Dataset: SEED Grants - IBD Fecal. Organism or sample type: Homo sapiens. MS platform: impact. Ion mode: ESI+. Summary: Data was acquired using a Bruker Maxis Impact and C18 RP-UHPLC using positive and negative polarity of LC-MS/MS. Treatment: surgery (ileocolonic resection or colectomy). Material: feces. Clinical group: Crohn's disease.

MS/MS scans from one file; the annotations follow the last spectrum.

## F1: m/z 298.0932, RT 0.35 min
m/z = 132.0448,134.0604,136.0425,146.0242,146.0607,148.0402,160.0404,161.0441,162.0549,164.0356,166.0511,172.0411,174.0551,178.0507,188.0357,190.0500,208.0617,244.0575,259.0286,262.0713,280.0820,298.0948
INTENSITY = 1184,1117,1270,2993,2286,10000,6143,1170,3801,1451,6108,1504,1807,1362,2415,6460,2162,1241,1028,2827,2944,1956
ann = C8H6NO+,C8H8NO+,-,-,C9H8NO+,C8H6NO2+,C9H6NO2+,-,C9H8NO2+,C8H6NO3+,C8H8NO3+,C10H6NO2+,C10H8NO2+,C9H8NO3+,C10H6NO3+,C10H8NO3+,C10H10NO4+,-,-,C13H12NO5+,C13H14NO6+,C13H16NO7+ (precursor)
## F2: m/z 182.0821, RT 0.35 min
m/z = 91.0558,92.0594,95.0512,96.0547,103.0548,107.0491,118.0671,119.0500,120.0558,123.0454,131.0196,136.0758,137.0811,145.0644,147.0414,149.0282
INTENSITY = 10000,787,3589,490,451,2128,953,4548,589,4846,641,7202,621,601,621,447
ann = C7H7+,-,-,-,C8H7+,-,-,C8H7O+,-,C7H7O2+,-,C8H10NO+,-,-,-,-
## F3: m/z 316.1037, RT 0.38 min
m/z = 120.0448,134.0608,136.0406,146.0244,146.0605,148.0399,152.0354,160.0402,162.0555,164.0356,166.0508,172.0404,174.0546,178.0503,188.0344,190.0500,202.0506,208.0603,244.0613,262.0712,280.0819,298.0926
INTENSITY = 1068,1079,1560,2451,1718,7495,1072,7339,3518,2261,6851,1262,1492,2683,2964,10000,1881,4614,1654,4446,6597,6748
ann = C7H6NO+,C8H8NO+,C7H6NO2+,-,C9H8NO+,C8H6NO2+,C7H6NO3+,C9H6NO2+,C9H8NO2+,C8H6NO3+,C8H8NO3+,C10H6NO2+,C10H8NO2+,C9H8NO3+,C10H6NO3+,C10H8NO3+,C11H8NO3+,C10H10NO4+,C13H10NO4+,C13H12NO5+,C13H14NO6+,C13H16NO7+
## F4: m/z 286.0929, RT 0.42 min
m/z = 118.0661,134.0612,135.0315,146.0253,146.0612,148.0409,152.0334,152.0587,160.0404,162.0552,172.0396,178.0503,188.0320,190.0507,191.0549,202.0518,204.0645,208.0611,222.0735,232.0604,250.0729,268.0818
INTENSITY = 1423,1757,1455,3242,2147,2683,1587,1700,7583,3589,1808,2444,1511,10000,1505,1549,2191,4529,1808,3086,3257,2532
ann = C8H8N+,C8H8NO+,-,-,C9H8NO+,C8H6NO2+,-,-,C9H6NO2+,C9H8NO2+,C10H6NO2+,C9H8NO3+,-,C10H8NO3+,-,C11H8NO3+,-,C10H10NO4+,-,C12H10NO4+,C12H12NO5+,C12H14NO6+
## F5: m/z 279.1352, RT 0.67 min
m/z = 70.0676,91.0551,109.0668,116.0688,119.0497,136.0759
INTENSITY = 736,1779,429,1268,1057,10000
ann = -,C7H7+ benzyl/tropylium,-,-,C8H7O+,C8H10NO+ tyrosine immonium
## F6: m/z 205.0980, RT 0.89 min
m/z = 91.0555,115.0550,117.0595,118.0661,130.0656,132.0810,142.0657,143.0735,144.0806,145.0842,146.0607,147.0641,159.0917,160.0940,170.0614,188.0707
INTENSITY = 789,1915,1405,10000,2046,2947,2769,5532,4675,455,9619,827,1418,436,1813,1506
ann = C7H7+,C9H7+,-,C8H8N+ (*c1c[nH]c2ccccc12),C9H8N+ indolylmethyl (quinolinium),C9H10N+ (*Cc1c[nH]c2ccccc12),C10H8N+,-,C10H10N+,-,C9H8NO+,-,C10H11N2+ tryptophan immonium,-,C11H8NO+,C11H10NO2+
## F7: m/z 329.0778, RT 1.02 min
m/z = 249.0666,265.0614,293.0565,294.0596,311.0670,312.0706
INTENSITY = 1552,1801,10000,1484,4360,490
ann = C15H9N2O2+,C15H9N2O3+,C16H9N2O4+,-,C16H11N2O5+,-
## F8: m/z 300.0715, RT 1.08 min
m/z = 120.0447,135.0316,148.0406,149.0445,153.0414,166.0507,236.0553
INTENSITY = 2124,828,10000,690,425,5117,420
ann = C7H6NO+,-,C8H6NO2+,-,-,C8H8NO3+,C11H10NO5+
## F9: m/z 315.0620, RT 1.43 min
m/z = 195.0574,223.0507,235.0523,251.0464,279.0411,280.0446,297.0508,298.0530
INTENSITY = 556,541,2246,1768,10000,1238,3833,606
ann = C12H7N2O+,C13H7N2O2+,-,-,-,-,C15H9N2O5+,-
## F10: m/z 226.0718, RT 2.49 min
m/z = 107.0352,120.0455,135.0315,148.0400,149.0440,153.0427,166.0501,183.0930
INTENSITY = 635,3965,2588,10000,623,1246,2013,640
ann = C3H7O4+,C7H6NO+,-,C8H6NO2+,-,-,C8H8NO3+,-
## F11: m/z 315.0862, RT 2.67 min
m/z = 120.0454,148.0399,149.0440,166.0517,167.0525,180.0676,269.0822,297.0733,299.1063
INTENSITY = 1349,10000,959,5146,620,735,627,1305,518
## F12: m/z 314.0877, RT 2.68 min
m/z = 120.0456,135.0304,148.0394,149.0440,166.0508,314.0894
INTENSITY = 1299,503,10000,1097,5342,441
ann = C7H6NO+,C4H7O5+,C8H6NO2+,-,C8H8NO3+,C13H16NO8+ (precursor)
## F13: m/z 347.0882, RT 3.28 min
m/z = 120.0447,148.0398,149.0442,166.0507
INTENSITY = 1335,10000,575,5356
ann = C7H6NO+,C8H6NO2+,-,C8H8NO3+
## F14: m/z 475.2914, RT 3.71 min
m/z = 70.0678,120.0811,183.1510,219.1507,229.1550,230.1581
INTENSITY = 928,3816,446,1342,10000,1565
ann = -,C8H10N+,C10H19N2O+,C13H19N2O+,C11H21N2O3+,-
## F15: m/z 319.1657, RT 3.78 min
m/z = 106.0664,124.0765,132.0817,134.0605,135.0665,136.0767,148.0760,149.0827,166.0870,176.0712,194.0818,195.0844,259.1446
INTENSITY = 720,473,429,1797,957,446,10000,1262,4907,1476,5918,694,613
ann = C7H8N+,C7H10NO+,C9H10N+,C8H8NO+,C5H11O4+,C8H10NO+,C9H10NO+,C6H13O4+,C9H12NO2+,C10H10NO2+,C10H12NO3+,-,C15H19N2O2+
## F16: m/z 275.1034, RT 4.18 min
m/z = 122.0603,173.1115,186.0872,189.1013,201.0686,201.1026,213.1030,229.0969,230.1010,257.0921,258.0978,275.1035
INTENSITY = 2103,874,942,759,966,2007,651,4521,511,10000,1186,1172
ann = C7H8NO+,-,-,-,-,C12H13N2O+,C13H13N2O+,C13H13N2O2+,-,C14H13N2O3+,-,C14H15N2O4+ (precursor)
## F17: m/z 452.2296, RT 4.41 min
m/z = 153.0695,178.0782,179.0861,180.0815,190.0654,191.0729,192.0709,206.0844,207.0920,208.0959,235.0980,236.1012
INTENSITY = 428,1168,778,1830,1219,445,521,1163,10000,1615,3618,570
ann = C12H9+,-,C14H11+,C13H10N+,C14H8N+,-,-,-,C14H11N2+,-,-,-
## F18: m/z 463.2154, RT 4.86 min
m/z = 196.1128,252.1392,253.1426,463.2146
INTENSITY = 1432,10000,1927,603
ann = C14H14N+,C17H18NO+ (*CCC(C(=O)NC)(c1ccccc1)c1ccccc1),-,C28H32ClN2O2+ (precursor)
## F19: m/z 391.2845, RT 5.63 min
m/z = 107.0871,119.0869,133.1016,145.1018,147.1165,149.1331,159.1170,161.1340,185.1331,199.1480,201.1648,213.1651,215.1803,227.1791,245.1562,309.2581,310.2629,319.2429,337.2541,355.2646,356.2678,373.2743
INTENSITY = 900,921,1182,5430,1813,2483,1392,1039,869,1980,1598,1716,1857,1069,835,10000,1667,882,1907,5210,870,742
ann = C8H11+,C9H11+,C10H13+,C11H13+,C11H15+,C11H17+,C12H15+,C12H17+,C14H17+,C15H19+,C15H21+,C16H21+,C16H23+,C17H23+,C16H21O2+,C23H33+,-,C24H31+,C24H33O+,C24H35O2+,-,C24H37O3+
## F20: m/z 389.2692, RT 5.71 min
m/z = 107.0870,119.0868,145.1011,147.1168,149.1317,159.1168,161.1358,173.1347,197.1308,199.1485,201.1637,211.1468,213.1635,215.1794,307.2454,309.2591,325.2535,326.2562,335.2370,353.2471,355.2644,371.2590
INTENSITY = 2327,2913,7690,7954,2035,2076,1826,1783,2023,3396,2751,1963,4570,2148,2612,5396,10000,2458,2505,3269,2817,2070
ann = C8H11+,C9H11+,C11H13+,C11H15+,-,C12H15+,-,-,-,C15H19+,C15H21+,-,C16H21+,C16H23+,C23H31+,C23H33+,C23H33O+,-,C24H31O+,C24H33O2+,-,C24H35O3+
## F21: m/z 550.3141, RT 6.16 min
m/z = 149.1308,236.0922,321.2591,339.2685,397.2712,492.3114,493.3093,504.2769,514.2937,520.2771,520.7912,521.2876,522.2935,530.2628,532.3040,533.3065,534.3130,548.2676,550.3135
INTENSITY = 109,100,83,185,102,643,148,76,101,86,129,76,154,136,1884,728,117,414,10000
ann = -,-,-,-,C24H38NaO3+,-,-,C29H39NNaO5+,-,-,-,C30H42NaO6+,-,-,C31H43NNaO5+,-,-,-,C31H45NNaO6+ (precursor)
## F22: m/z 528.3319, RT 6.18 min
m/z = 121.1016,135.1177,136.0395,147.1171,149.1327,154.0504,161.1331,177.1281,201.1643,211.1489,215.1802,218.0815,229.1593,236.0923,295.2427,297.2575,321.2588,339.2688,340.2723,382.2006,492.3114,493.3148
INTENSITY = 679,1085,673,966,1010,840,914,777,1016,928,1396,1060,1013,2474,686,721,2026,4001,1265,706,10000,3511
ann = C9H13+,C10H15+,C7H6NO2+,C11H15+,C11H17+,C7H8NO3+,C12H17+,C12H17O+,C15H21+,C16H19+,C16H23+,C12H12NO3+,C16H21O+,C12H14NO4+,C22H31+,C22H33+,C24H33+,C24H35O+,-,C23H28NO4+,C31H42NO4+,-
## F23: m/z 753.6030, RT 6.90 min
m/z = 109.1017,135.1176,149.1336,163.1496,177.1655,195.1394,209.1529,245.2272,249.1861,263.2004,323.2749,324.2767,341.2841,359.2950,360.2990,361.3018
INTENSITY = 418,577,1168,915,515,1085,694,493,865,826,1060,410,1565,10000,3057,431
ann = C8H13+,C10H15+,C11H17+,C12H19+,C13H21+,C12H19O2+,C13H21O2+,C18H29+,C16H25O2+,C17H27O2+,C24H35+,-,C24H37O+,C24H39O2+,-,-
## F24: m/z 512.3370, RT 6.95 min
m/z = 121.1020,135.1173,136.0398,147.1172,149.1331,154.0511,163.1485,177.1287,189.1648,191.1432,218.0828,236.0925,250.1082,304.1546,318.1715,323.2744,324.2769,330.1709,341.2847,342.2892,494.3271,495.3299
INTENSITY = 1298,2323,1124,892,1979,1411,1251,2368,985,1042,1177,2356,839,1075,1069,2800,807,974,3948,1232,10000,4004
ann = C9H13+,C10H15+,C7H6NO2+,C11H15+,C11H17+,C7H8NO3+,C12H19+,C12H17O+,C14H21+,C13H19O+,C12H12NO3+,C12H14NO4+,C13H16NO4+,C17H22NO4+,C18H24NO4+,C24H35+,-,C19H24NO4+,C24H37O+,-,C31H44NO4+,-
## F25: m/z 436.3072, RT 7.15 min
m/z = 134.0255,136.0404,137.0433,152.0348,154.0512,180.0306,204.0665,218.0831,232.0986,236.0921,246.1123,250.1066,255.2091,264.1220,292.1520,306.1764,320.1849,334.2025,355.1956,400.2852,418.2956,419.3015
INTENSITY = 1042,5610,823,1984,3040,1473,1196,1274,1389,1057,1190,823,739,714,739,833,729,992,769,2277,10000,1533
ann = C7H4NO2+,C7H6NO2+,-,C7H6NO3+,C7H8NO3+,C8H6NO4+,C11H10NO3+,C12H12NO3+,C13H14NO3+,C12H14NO4+,-,C13H16NO4+,-,C14H18NO4+,-,-,C18H26NO4+,C19H28NO4+,-,C25H38NO3+,C25H40NO4+,-

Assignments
F1 (298.0932): Ion formula C13H16NO7+; adduct and structure open.
F2 (182.0821): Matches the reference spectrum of Tyrosine. Formula C9H11NO3, ion [M+H]+, structure NC(Cc1ccc(O)cc1)C(=O)O. The isomer 3-Hydroxyphenylalanine (NC(Cc1cccc(O)c1)C(=O)O) fits about as well. Compound class: Organic acids and derivatives > Carboxylic acids and derivatives.
F3 (316.1037): Likely formula C13H17NO8 ([M+H]+, ion C13H18NO8+).
Candidates for C13H17NO8 [M+H]+, with the chance of each: O=C(O)c1cccc(O)c1NCC(=O)C(O)C(O)C(O)CO (in silico): 0.11; O=C(O)c1cccc(O)c1NCC1(O)OC(CO)C(O)C1O (in silico): 0.04; none of these: 0.85
F4 (286.0929): Likely formula C12H15NO7 ([M+H]+, ion C12H16NO7+).
Candidates for C12H15NO7 [M+H]+, with the chance of each: O=C(O)c1cccc(O)c1NCC(=O)C(O)C(O)CO (in silico): 0.13; O=C(O)c1cccc(O)c1NCC1(O)OCC(O)C1O (in silico): 0.03; none of these: 0.84
F5 (279.1352): Neutral formula C14H18N2O4 ([M+H]+); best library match tyrosyl-proline, SMILES NC(Cc1ccc(O)cc1)C(=O)N1CCCC1C(=O)O. Belongs to Organic acids and derivatives > Carboxylic acids and derivatives.
F6 (205.0980): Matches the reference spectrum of Tryptophan. Formula C11H12N2O2, ion [M+H]+, structure NC(Cc1c[nH]c2ccccc12)C(=O)O. Class: Organoheterocyclic compounds / Indoles and derivatives.
F7 (329.0778): Likely formula C16H12N2O6 ([M+H]+, ion C16H13N2O6+).
Candidates for C16H12N2O6 [M+H]+, with the chance of each: Actinocin, Cc1c2oc3c(C)ccc(C(=O)O)c3nc-2c(C(=O)O)c(N)c1=O: 0.11; none of these: 0.89
F8 (300.0715): Likely formula C12H13NO8 ([M+H]+, ion C12H14NO8+).
F9 (315.0620): Likely formula C15H10N2O6 ([M+H]+, ion C15H11N2O6+).
F10 (226.0718): Likely formula C10H11NO5 ([M+H]+, ion C10H12NO5+). Class: Carboxylic acids and derivatives.
Candidates for C10H11NO5 [M+H]+, with the chance of each: O=C(O)CCNc1cc(C(=O)O)ccc1O (in silico): 0.17; none of these: 0.83
F11 (315.0862): Not annotated.
F12 (314.0877): Likely formula C13H15NO8 ([M+H]+, ion C13H16NO8+).
F13 (347.0882): Likely formula C16H14N2O7 ([M+H]+, ion C16H15N2O7+).
F14 (475.2914): Likely formula C25H38N4O5 ([M+H]+, ion C25H39N4O5+).
Candidates for C25H38N4O5 [M+H]+, with the chance of each: CCC(C)C(NC(=O)C1CCCN1C(=O)C(Cc1ccccc1)NC(=O)C(N)C(C)C)C(=O)O (in silico): 0.12; CC(C)CC(NC(=O)C1CCCN1C(=O)C(Cc1ccccc1)NC(=O)C(N)C(C)C)C(=O)O (in silico): 0.05; none of these: 0.83
F15 (319.1657): Likely formula C17H22N2O4 ([M+H]+, ion C17H23N2O4+).
F16 (275.1034): Likely formula C14H14N2O4 ([M+H]+, ion C14H15N2O4+). Class: Pyridines and derivatives.
F17 (452.2296): Neutral formula C24H29N5O4 ([M+H]+); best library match Valeryl-4-hydroxyvalsartan, SMILES CC(O)CCC(=O)N(Cc1ccc(-c2ccccc2-c2nn[nH]n2)cc1)C(C(=O)O)C(C)C. Class: Carboxylic acids and derivatives.
F18 (463.2154): Best structure, with high confidence: desmethyl loperamide, CNC(=O)C(CCN1CCC(O)(c2ccc(Cl)cc2)CC1)(c1ccccc1)c1ccccc1 (C28H31ClN2O2, [M+H]+). Class: Benzene and substituted derivatives.
Candidates for C28H31ClN2O2 [M+H]+, with the chance of each: desmethyl loperamide, CNC(=O)C(CCN1CCC(O)(c2ccc(Cl)cc2)CC1)(c1ccccc1)c1ccccc1: 0.99; none of these: 0.01
F19 (391.2845): Putatively 12-Ketolithocholic acid (C24H38O4, [M+H]+): CC(CCC(=O)O)C1CCC2C3CCC4CC(O)CCC4(C)C3CC(=O)C12C. Compound class: Steroids and steroid derivatives.
F20 (389.2692): Ion formula C24H37O4+; adduct and structure open. Class: Steroids and steroid derivatives.
F21 (550.3141): Likely formula C31H45NO6 ([M+Na]+, ion C31H45NNaO6+). Class: Steroids and steroid derivatives.
Candidates for C31H45NO6 [M+Na]+, with the chance of each: CC(CCC(=O)Nc1ccc(O)c(C(=O)O)c1)C1CCC2C3CCC4CC(O)CCC4(C)C3CC(O)C12C (in silico): 0.15; CC(CCC(=O)Nc1ccc(O)c(C(=O)O)c1)C1CCC2C3C(O)CC4CC(O)CCC4(C)C3CCC12C: 0.05; none of these: 0.80
F22 (528.3319): Likely formula C31H45NO6 ([M+H]+, ion C31H46NO6+). Class: Steroids and steroid derivatives.
Candidates for C31H45NO6 [M+H]+, with the chance of each: CC(CCC(=O)Nc1ccc(O)c(C(=O)O)c1)C1CCC2C3CCC4CC(O)CCC4(C)C3CC(O)C12C (in silico): 0.18; CC(CCC(=O)Nc1ccc(O)c(C(=O)O)c1)C1CCC2C3C(O)CC4CC(O)CCC4(C)C3CCC12C: 0.06; none of these: 0.76
F23 (753.6030): Ion formula C48H81O6+; adduct and structure open. Class: Steroids and steroid derivatives.
F24 (512.3370): Likely formula C31H45NO5 ([M+H]+, ion C31H46NO5+). Class: Steroids and steroid derivatives.
Candidates for C31H45NO5 [M+H]+, with the chance of each: CC(CCC(=O)Nc1ccc(O)c(C(=O)O)c1)C1CCC2C3CCC4CC(O)CCC4(C)C3CCC12C (in silico): 0.20; CC(CCC(=O)Nc1ccc(O)c(C(=O)O)c1)C1CCC2C3C(O)CC4CCCCC4(C)C3CCC12C: 0.05; none of these: 0.75
F25 (436.3072): Ion formula C25H42NO5+; adduct and structure open. Class: Benzene and substituted derivatives.
